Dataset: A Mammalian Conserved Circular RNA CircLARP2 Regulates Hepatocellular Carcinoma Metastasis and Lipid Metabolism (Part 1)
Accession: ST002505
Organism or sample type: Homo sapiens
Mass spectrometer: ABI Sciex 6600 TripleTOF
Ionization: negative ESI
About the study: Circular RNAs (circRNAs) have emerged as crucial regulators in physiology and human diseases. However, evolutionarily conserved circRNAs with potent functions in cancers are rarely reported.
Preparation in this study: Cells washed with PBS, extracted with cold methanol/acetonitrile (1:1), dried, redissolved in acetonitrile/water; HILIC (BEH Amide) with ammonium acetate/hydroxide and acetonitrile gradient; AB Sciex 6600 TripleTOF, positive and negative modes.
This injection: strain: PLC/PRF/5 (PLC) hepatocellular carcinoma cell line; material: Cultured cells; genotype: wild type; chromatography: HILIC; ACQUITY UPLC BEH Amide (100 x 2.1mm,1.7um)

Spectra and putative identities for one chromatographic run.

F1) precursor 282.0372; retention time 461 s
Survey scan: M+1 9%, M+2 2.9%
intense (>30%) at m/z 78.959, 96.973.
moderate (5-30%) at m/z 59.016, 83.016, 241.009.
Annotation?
The ion is C8H13NO8P-. May be an in-source fragment. Confidence 0.94.

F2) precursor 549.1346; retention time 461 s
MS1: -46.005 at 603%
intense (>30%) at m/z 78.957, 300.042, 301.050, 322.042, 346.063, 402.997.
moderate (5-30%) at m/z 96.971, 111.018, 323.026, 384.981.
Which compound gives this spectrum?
The ion is C17H30N2O16P-. Class: Organooxygen compounds. Another ion of the same compound would help confirm this. Confidence 0.93.

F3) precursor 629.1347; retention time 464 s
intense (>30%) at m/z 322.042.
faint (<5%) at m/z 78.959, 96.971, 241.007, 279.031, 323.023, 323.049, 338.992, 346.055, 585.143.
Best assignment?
C20H30N4O17P-; most likely C20H31N4O17P as [M-H]-. No structure assigned. Confidence 0.97.
Chance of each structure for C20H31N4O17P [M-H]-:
CMP-N-glycoloyl-beta-neuraminic acid, Nc1ccn(C2OC(COP(=O)(O)OC3(C(=O)O)CC(O)C(NC(=O)CO)C(C(O)C(O)CO)O3)C(O)C2O)c(=O)n1: 0.49
Nc1ccn(C2OC(COP(=O)(O)OCC(O)C(O)C3OC(O)(C(=O)O)CC(O)C3NC(=O)CO)C(O)C2O)c(=O)n1: 0.04
CC(=O)NC1C(O)CC(OOP(=O)(O)OCC2OC(n3ccc(N)nc3=O)C(O)C2O)(C(=O)O)OC1C(O)C(O)CO: 0.03
other: 0.44

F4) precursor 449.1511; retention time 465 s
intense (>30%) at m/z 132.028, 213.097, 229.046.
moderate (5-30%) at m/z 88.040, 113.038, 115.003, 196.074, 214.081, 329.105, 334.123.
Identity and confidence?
C16H25N4O11-; most likely C16H26N4O11 as [M-H]-. No structure assigned. Confidence 0.97.
Chance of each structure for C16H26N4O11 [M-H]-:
CC(=O)NC1C(NC(=O)CC(N)C(=O)NC(CC(=O)O)C(=O)O)OC(CO)C(O)C1O (in silico): 0.12
other: 0.88

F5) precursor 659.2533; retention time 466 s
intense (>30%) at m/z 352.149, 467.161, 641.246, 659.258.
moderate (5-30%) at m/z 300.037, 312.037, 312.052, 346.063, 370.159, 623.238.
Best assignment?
Formula C30H35F3N8O6 ([M-H]-), rings plus double bonds: 16. No structure assigned.

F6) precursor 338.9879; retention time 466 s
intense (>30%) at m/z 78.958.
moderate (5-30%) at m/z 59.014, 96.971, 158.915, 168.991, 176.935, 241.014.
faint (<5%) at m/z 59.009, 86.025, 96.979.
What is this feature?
The ion is C6H13O12P2-. Confidence 1.00.

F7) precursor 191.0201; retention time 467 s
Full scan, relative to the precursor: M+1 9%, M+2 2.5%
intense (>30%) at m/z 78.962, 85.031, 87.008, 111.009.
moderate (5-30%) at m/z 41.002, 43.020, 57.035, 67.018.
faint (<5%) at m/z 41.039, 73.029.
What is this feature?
Citric acid, C6H8O7, [M-H]-, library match (level 2). SMILES O=C(O)CC(O)(CC(=O)O)C(=O)O

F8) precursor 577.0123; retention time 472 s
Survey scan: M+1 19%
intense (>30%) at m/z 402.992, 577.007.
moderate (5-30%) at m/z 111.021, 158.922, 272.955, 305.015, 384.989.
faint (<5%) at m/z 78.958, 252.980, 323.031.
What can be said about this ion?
C15H19N2O18P2-; most likely C15H20N2O18P2 as [M-H]-. No structure assigned. Confidence 0.98.
Chance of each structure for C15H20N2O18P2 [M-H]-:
O=C(O)C1OC(OP(=O)(O)OP(=O)(O)OCC2OC(n3ccc(=O)[nH]c3=O)C(O)C2O)C(O)C(O)C1=O (in silico): 0.15
other: 0.85
